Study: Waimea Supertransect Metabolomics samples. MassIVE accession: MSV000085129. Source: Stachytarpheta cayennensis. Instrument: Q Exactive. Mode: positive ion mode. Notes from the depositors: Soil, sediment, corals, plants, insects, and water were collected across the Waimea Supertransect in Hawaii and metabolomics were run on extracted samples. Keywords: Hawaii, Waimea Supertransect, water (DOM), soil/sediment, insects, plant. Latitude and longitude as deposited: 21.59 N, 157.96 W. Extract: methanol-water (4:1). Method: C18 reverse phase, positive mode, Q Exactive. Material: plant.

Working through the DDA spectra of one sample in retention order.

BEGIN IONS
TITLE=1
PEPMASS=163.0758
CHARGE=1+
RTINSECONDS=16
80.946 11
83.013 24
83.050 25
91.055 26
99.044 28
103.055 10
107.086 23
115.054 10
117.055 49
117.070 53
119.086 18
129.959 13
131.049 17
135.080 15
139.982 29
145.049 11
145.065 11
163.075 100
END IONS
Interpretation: Ion formula C10H11O2+; adduct and structure open.

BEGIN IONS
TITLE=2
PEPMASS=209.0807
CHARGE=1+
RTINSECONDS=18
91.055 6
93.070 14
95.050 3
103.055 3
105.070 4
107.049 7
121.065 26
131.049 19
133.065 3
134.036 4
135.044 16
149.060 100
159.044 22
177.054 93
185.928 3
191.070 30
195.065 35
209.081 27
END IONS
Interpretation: Ion formula C11H13O4+; adduct and structure open.

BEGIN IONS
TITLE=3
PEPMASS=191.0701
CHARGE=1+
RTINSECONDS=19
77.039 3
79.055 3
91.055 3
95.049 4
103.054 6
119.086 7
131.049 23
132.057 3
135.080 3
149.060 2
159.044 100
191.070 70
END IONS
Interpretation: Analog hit: Sinapyl alcohol | COc1cc(C=CCO)cc(OC)c1O | [M+H-H2O]+ | delta -2.0157 | -H2. Ion formula C11H11O3+. The scaffold is a hypothesis. Co-elutes with 2, which gives this ion as a fragment: possibly formed in the source.
